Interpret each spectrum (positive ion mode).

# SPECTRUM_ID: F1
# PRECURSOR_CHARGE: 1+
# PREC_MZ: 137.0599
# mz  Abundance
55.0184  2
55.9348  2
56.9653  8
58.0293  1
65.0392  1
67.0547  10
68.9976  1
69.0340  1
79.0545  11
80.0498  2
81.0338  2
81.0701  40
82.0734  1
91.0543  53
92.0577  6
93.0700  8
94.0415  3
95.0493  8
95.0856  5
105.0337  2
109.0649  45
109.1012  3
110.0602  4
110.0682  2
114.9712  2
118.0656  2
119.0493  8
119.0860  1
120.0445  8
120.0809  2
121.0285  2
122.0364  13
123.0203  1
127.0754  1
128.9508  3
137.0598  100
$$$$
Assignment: Composition C8H9O2+; not identified further. Confidence 1.00. Retention time: 115 s.
Annotated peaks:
67.0547: C5H7+ (C3H2O2 lost)
79.0545: C6H7+ (C2H2O2 lost)
81.0701: C6H9+ (C2O2 lost)
91.0543: C7H7+ (CH2O2 lost)
93.0700: C7H9+ (CO2 lost)
95.0493: C6H7O+ (C2H2O lost)
109.0649: C7H9O+ (CO lost)
119.0493: C8H7O+ (H2O lost)
122.0364: C7H6O2+•
137.0598: precursor

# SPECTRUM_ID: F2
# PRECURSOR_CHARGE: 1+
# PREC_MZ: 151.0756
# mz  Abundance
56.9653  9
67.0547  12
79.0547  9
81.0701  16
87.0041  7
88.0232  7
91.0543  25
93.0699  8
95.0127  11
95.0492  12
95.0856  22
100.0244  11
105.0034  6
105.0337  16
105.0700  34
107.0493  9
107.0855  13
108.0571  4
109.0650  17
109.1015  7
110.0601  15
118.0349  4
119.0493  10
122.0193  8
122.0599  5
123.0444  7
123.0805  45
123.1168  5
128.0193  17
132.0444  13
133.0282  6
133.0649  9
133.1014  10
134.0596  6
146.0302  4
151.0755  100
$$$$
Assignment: Composition C9H11O2+; not identified further. May be an in-source fragment. Confidence 1.00. Retention time: 139 s.
Annotated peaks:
67.0547: C5H7+ (C4H4O2 lost)
79.0547: C6H7+ (C3H4O2 lost)
81.0701: C6H9+ (C3H2O2 lost)
91.0543: C7H7+ (C2H4O2 lost)
93.0699: C7H9+ (C2H2O2 lost)
95.0127: C5H3O2+ (C4H8 lost)
95.0492: C6H7O+ (C3H4O lost)
95.0856: C7H11+ (C2O2 lost)
105.0337: C7H5O+ (C2H6O lost)
105.0700: C8H9+ (CH2O2 lost)
107.0493: C7H7O+ (C2H4O lost)
107.0855: C8H11+ (CO2 lost)
109.0650: C7H9O+ (C2H2O lost)
119.0493: C8H7O+ (CH4O lost)
123.0444: C7H7O2+ (C2H4 lost)
123.0805: C8H11O+ (CO lost)
133.0649: C9H9O+ (H2O lost)
151.0755: precursor

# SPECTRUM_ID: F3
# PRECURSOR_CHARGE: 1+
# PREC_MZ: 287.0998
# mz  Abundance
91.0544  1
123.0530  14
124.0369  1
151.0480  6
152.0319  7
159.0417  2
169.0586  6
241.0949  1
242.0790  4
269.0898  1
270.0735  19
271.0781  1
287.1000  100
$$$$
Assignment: [M+Na]+, C13H16N2O4, NC(=O)CCC(NC(=O)Cc1ccccc1)C(=O)O, Phenylacetylglutamine [level 2] Regioisomers cannot be ruled out by MS2. Class: Carboxylic acids and derivatives. Retention time: 103 s.
Annotated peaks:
123.0530: C4H8N2NaO+
151.0480: C5H8N2NaO2+
152.0319: C5H7NNaO3+
169.0586: C5H10N2NaO3+
270.0735: C13H13NNaO4+ (NH3 lost)
287.1000: precursor

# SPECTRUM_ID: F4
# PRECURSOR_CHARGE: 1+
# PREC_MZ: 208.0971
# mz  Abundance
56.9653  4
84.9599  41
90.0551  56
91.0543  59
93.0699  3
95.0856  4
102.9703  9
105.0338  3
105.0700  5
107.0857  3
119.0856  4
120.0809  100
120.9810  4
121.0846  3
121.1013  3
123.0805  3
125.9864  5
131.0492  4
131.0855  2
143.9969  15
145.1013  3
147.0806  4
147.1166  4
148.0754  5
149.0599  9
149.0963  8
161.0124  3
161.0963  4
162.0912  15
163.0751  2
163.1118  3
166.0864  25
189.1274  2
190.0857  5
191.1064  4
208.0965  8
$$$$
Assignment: Likely formula C11H13NO3 ([M+H]+, ion C11H14NO3+). Confidence 0.96. Retention time: 136 s.
Chance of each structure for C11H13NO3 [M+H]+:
phenylacetylalanine, CC(NC(=O)Cc1ccccc1)C(=O)O (0.20)
not listed (0.80)
Annotated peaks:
90.0551: C3H8NO2+
91.0543: C7H7+
105.0700: C8H9+
120.0809: C8H10N+ (C3H4O3 lost)
131.0492: C9H7O+ (C2H7NO2 lost)
147.0806: C10H11O+ (CH3NO2 lost)
148.0754: C9H10NO+ (C2H4O2 lost)
149.0599: C9H9O2+ (C2H5NO lost)
149.0963: C10H13O+ (CHNO2 lost)
162.0912: C10H12NO+ (CH2O2 lost)
166.0864: C9H12NO2+ (C2H2O lost)
190.0857: C11H12NO2+ (H2O lost)
208.0965: precursor

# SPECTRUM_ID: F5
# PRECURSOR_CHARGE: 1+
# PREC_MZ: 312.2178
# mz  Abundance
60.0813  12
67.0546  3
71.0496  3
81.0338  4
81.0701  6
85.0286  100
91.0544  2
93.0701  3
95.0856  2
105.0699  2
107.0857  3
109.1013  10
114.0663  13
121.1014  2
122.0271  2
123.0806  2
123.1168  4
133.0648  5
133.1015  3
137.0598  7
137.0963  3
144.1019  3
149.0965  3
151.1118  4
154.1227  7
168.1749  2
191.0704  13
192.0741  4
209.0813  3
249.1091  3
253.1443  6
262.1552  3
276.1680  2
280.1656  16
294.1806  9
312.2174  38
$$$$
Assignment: CAR 10:2, C17H29NO4, [M+H]+; acylcarnitine by its class-specific fragments. Retention time: 142 s.
Annotated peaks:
60.0813: C3H10N+
81.0338: C5H5O+
81.0701: C6H9+
85.0286: C4H5O2+
109.1013: C8H13+
133.0648: C9H9O+
137.0598: C8H9O2+
151.1118: C10H15O+
154.1227: C9H16NO+
253.1443: C14H21O4+ (C3H9N lost)
312.2174: precursor

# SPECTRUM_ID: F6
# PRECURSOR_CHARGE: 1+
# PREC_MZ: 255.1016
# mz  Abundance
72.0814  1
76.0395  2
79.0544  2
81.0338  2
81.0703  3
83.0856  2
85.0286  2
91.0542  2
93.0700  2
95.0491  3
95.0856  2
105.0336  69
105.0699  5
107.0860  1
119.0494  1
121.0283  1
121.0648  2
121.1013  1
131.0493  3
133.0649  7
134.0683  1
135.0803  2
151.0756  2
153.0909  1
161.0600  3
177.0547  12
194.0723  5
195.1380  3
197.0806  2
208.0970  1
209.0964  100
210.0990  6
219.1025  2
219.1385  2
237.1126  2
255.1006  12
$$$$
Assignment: Tentative: Ketoprofen (C16H14O3, [M+H]+), CC(C(=O)O)c1cccc(C(=O)c2ccccc2)c1, or a close isomer. Belongs to Benzene and substituted derivatives. Retention time: 130 s.
Annotated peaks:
93.0700: C7H9+
95.0491: C6H7O+
105.0336: C7H5O+
121.0648: C8H9O+
131.0493: C9H7O+
177.0547: C10H9O3+ (C6H6 lost)
209.0964: C15H13O+ (CH2O2 lost)
255.1006: precursor

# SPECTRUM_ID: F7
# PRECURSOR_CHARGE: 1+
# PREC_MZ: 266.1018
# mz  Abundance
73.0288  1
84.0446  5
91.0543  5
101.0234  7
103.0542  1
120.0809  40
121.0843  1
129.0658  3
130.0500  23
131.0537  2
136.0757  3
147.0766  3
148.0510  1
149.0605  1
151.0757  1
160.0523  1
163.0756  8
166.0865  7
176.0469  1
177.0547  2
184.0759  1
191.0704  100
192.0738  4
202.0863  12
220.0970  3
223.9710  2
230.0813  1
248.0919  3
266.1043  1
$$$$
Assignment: Likely formula C13H15NO5 ([M+H]+, ion C13H16NO5+). Likely class: Carboxylic acids and derivatives. Confidence 0.96. Retention time: 140 s.
Chance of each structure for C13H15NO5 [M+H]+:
N-succinyl-phenylalanine, O=C(O)CCC(=O)NC(Cc1ccccc1)C(=O)O (0.47)
not listed (0.53)
Annotated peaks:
84.0446: C4H6NO+
91.0543: C7H7+
101.0234: C4H5O3+
120.0809: C8H10N+
130.0500: C5H8NO3+
163.0756: C10H11O2+
166.0865: C9H12NO2+
191.0704: C11H11O3+ (C2H5NO2 lost)
202.0863: C12H12NO2+ (CH2O2 + H2O lost)
266.1043: precursor

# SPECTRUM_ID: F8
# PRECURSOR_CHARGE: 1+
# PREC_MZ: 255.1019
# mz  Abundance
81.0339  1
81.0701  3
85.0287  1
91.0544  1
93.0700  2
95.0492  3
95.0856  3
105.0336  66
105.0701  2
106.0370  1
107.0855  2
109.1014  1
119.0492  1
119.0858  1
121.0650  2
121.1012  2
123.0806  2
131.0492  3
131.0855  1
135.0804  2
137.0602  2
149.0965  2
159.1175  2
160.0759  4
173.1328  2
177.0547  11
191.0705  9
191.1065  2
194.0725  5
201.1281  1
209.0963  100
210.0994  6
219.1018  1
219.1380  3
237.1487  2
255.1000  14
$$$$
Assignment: [M+H]+ of C16H14O3. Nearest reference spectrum Ketoprofen, CC(C(=O)O)c1cccc(C(=O)c2ccccc2)c1; the fit is partial, so an isomer is as likely. Compound class: Benzene and substituted derivatives. Retention time: 142 s.
Annotated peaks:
105.0336: C7H5O+
131.0492: C9H7O+
177.0547: C10H9O3+ (C6H6 lost)
209.0963: C15H13O+ (CH2O2 lost)
255.1000: precursor

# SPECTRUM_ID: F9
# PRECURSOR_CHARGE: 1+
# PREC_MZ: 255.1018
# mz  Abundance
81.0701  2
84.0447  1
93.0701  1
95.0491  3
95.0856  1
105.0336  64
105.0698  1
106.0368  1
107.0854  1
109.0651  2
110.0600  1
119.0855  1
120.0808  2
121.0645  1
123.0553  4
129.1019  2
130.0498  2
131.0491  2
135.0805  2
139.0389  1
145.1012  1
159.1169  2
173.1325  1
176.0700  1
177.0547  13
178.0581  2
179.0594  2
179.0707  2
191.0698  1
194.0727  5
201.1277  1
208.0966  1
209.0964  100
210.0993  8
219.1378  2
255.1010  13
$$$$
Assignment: Neutral formula C16H14O3 ([M+H]+); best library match Ketoprofen, SMILES CC(C(=O)O)c1cccc(C(=O)c2ccccc2)c1. Belongs to Benzene and substituted derivatives. Retention time: 119 s.
Annotated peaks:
105.0336: C7H5O+ benzoyl
131.0491: C9H7O+
177.0547: C10H9O3+ (C6H6 lost)
209.0964: C15H13O+ (CH2O2 lost)
255.1010: precursor

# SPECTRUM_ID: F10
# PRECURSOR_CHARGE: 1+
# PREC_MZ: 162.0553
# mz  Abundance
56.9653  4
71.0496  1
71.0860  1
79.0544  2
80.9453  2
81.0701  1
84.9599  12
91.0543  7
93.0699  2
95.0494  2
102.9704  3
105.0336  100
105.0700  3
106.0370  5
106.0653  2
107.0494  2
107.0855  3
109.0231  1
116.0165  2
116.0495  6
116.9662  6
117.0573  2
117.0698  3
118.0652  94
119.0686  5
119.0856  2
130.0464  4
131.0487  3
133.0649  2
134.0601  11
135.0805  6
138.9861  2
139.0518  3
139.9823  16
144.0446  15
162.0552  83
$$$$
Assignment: Composition C9H8NO2+; not identified further. Confidence 0.99. Retention time: 120 s.
Chance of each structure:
2-phenyloxazol-5(4H)-one, O=C1CN=C(c2ccccc2)O1 as [M+H]+ (0.14)
Hippuric acid, O=C(O)CNC(=O)c1ccccc1 as [M+H-H2O]+ (0.05)
not listed (0.81)
Annotated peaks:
91.0543: C7H7+ (C2HNO2 lost)
105.0336: C7H5O+ (C2H3NO lost)
116.0495: C8H6N+ (CH2O2 lost)
118.0652: C8H8N+ (CO2 lost)
134.0601: C8H8NO+ (CO lost)
144.0446: C9H6NO+ (H2O lost)
162.0552: precursor

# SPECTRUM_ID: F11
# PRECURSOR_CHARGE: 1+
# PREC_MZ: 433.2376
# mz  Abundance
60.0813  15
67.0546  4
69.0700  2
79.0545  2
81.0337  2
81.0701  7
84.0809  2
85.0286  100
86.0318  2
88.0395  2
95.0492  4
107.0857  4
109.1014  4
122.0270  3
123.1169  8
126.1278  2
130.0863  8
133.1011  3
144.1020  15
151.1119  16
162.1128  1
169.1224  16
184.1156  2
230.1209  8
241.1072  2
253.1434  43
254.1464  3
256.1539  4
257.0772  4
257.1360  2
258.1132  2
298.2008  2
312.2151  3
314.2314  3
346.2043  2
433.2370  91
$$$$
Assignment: Likely formula C20H36N2O6S ([M+H]+, ion C20H37N2O6S+). Confidence 0.92. Retention time: 142 s.
Chance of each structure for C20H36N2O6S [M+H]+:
CCCCCC=CC(CC(=O)OC(CC(=O)[O-])C[N+](C)(C)C)SCC(N)C(=O)O (in silico) (0.14)
CCCCCC=CC(CC(=O)OC(CCC(=O)[O-])[N+](C)(C)C)SCC(N)C(=O)O (in silico) (0.03)
not listed (0.83)
Annotated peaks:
60.0813: C3H10N+
81.0701: C6H9+
85.0286: C4H5O2+
109.1014: C8H13+
123.1169: C9H15+
130.0863: C6H12NO2+
144.1020: C7H14NO2+
151.1119: C10H15O+
169.1224: C10H17O2+
230.1209: C11H20NO2S+
253.1434: C14H21O4+
257.0772: C10H13N2O6+
433.2370: precursor

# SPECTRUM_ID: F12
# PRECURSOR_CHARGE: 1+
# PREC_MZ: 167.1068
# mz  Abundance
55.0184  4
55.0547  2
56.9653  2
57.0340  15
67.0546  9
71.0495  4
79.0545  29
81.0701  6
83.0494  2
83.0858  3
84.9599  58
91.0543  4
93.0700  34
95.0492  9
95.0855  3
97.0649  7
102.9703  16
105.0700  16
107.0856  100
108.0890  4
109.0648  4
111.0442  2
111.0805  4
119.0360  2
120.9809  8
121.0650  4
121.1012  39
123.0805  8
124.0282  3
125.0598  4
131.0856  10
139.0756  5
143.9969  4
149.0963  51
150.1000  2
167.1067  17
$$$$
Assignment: Composition C10H15O2+; not identified further. Confidence 1.00. Retention time: 127 s.
Annotated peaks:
55.0184: C3H3O+
57.0340: C3H5O+
67.0546: C5H7+
79.0545: C6H7+ (C4H8O2 lost)
81.0701: C6H9+ (C4H6O2 lost)
91.0543: C7H7+ (C3H8O2 lost)
93.0700: C7H9+ (C3H6O2 lost)
95.0492: C6H7O+ (C4H8O lost)
97.0649: C6H9O+ (C4H6O lost)
105.0700: C8H9+ (C2H6O2 lost)
107.0856: C8H11+ (C2H4O2 lost)
121.0650: C8H9O+ (C2H6O lost)
121.1012: C9H13+ (CH2O2 lost)
123.0805: C8H11O+ (C2H4O lost)
131.0856: C10H11+ (2 H2O lost)
139.0756: C8H11O2+ (C2H4 lost)
149.0963: C10H13O+ (H2O lost)
167.1067: precursor

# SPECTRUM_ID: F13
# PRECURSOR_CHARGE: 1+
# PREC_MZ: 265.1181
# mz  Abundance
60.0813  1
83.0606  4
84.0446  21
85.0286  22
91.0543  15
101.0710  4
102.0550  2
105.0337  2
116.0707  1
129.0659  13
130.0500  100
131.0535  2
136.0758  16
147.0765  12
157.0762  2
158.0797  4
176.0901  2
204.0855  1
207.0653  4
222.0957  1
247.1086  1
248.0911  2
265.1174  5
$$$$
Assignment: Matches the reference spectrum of Phenylacetylglutamine. Formula C13H16N2O4, ion [M+H]+, structure NC(=O)CCC(NC(=O)Cc1ccccc1)C(=O)O. A positional isomer or stereoisomer could give the same spectrum. Compound class: Organic acids and derivatives / Carboxylic acids and derivatives. Retention time: 109 s.
Annotated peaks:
83.0606: C4H7N2+
84.0446: C4H6NO+
91.0543: C7H7+ benzyl/tropylium
101.0710: C4H9N2O+
102.0550: C4H8NO2+
129.0659: C5H9N2O2+
130.0500: C5H8NO3+
136.0758: C8H10NO+
147.0765: C5H11N2O3+
247.1086: C13H15N2O3+ (H2O lost)
248.0911: C13H14NO4+ (NH3 lost)
265.1174: precursor

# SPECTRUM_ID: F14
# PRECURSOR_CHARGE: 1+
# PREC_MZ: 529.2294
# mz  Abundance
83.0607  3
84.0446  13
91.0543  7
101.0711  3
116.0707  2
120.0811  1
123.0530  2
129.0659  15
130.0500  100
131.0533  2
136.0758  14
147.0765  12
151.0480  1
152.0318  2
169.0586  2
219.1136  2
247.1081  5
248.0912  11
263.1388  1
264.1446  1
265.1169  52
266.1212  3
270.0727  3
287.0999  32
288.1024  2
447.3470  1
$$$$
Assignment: Composition C26H33N4O8+; not identified further. Likely class: Carboxylic acids and derivatives. Confidence 1.00. Retention time: 105 s.
Annotated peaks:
84.0446: C4H6NO+
91.0543: C7H7+
129.0659: C5H9N2O2+
130.0500: C5H8NO3+
136.0758: C8H10NO+
147.0765: C5H11N2O3+
247.1081: C13H15N2O3+
248.0912: C13H14NO4+
287.0999: C10H15N4O6+

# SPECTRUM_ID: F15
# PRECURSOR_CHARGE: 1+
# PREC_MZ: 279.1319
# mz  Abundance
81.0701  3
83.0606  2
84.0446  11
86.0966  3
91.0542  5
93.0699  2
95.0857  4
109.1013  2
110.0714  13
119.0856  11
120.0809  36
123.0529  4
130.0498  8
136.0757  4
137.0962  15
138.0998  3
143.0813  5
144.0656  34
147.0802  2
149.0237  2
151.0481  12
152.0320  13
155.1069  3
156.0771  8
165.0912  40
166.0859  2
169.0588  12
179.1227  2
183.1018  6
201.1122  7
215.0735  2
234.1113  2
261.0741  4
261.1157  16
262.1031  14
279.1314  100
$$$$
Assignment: Likely formula C12H20N2O4 ([M+Na]+, ion C12H20N2NaO4+). Likely class: Carboxylic acids and derivatives. Confidence 0.94. Retention time: 135 s.
Annotated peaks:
81.0701: C6H9+
83.0606: C4H7N2+
84.0446: C4H6NO+
86.0966: C5H12N+
91.0542: C7H7+
93.0699: C7H9+
95.0857: C7H11+
109.1013: C8H13+
119.0856: C9H11+
120.0809: C8H10N+
123.0529: C4H8N2NaO+
130.0498: C5H8NO3+
136.0757: C8H10NO+
137.0962: C9H13O+
143.0813: C6H11N2O2+
144.0656: C6H10NO3+
147.0802: C10H11O+
149.0237: C8H5O3+
151.0481: C5H8N2NaO2+
152.0320: C5H7NNaO3+
155.1069: C9H15O2+
165.0912: C10H13O2+
166.0859: C9H12NO2+
169.0588: C5H10N2NaO3+
183.1018: C10H15O3+ (C2H5N2NaO lost)
201.1122: C10H17O4+ (C2H3N2Na lost)
234.1113: C11H17NNaO3+ (CH3NO lost)
279.1314: precursor

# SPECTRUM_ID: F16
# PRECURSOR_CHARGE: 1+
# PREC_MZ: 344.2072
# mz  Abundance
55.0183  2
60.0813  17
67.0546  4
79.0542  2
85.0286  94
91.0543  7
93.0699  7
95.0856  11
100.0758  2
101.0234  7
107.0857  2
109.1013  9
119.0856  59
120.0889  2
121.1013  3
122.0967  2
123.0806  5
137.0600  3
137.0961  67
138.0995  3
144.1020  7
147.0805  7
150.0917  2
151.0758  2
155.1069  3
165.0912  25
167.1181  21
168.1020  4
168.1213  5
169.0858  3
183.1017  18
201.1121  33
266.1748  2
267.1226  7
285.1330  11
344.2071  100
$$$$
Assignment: acylcarnitine; CAR 10:2;O2; C17H29NO6; [M+H]+. The places of the oxygens and of any double bond are not determined. Retention time: 142 s.
Annotated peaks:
60.0813: C3H10N+
85.0286: C4H5O2+
91.0543: C7H7+
93.0699: C7H9+
95.0856: C7H11+
101.0234: C4H5O3+
109.1013: C8H13+
119.0856: C9H11+
123.0806: C8H11O+
137.0961: C9H13O+
144.1020: C7H14NO2+
147.0805: C10H11O+
165.0912: C10H13O2+
168.1020: C9H14NO2+
183.1017: C10H15O3+
201.1121: C10H17O4+
267.1226: C14H19O5+ (C3H11NO lost)
285.1330: C14H21O6+ (C3H9N lost)
344.2071: precursor

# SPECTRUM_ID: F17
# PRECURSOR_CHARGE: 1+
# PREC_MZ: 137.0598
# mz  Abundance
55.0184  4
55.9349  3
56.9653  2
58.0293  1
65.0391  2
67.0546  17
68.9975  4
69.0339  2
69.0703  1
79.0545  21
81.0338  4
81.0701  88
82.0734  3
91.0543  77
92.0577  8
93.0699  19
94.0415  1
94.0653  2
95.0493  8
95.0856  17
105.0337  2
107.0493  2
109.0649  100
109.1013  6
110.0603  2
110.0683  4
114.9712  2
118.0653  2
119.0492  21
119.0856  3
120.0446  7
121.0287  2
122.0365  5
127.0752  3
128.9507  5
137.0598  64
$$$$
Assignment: Composition C8H9O2+; not identified further. Confidence 1.00. Retention time: 126 s.
Annotated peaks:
55.0184: C3H3O+ (C5H6O lost)
67.0546: C5H7+ (C3H2O2 lost)
79.0545: C6H7+ (C2H2O2 lost)
81.0338: C5H5O+ (C3H4O lost)
81.0701: C6H9+ (C2O2 lost)
91.0543: C7H7+ (CH2O2 lost)
93.0699: C7H9+ (CO2 lost)
95.0493: C6H7O+ (C2H2O lost)
109.0649: C7H9O+ (CO lost)
119.0492: C8H7O+ (H2O lost)
137.0598: precursor

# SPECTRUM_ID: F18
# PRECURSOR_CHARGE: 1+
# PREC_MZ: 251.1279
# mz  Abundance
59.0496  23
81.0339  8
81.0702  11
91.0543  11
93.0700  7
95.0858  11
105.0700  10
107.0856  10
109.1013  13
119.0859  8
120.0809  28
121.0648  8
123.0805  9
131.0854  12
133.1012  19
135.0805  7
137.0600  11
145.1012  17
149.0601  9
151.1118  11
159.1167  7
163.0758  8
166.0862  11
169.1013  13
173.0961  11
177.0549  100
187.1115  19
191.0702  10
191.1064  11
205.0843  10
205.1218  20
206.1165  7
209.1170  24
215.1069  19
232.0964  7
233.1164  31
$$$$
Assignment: Level 4: C14H19O4+. Retention time: 136 s.
Annotated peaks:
59.0496: C3H7O+
81.0339: C5H5O+
81.0702: C6H9+
91.0543: C7H7+
93.0700: C7H9+
95.0858: C7H11+
105.0700: C8H9+
107.0856: C8H11+
109.1013: C8H13+
119.0859: C9H11+
121.0648: C8H9O+
123.0805: C8H11O+
131.0854: C10H11+
133.1012: C10H13+
135.0805: C9H11O+
137.0600: C8H9O2+
145.1012: C11H13+
149.0601: C9H9O2+
151.1118: C10H15O+
159.1167: C12H15+ (C2H4O4 lost)
163.0758: C10H11O2+ (C4H8O2 lost)
169.1013: C13H13+ (CH6O4 lost)
173.0961: C12H13O+ (C2H6O3 lost)
177.0549: C10H9O3+ (C4H10O lost)
187.1115: C13H15O+ (CH2O2 + H2O lost)
191.0702: C11H11O3+ (C3H8O lost)
191.1064: C12H15O2+ (C2H4O2 lost)
205.1218: C13H17O2+ (CH2O2 lost)
209.1170: C12H17O3+ (C2H2O lost)
215.1069: C14H15O2+ (2 H2O lost)
233.1164: C14H17O3+ (H2O lost)

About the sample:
Sample origin: Homo sapiens
Instrument: Q Exactive
Preparation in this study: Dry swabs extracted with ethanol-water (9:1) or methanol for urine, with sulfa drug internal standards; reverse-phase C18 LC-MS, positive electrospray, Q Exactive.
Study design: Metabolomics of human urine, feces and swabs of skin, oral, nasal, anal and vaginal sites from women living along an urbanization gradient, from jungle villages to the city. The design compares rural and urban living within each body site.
Extract: methanol
Material: urine
Clinical group: healthy
Method: C18 positive ESI, Q Exactive
Project: Amerindians UrbanizationGradient
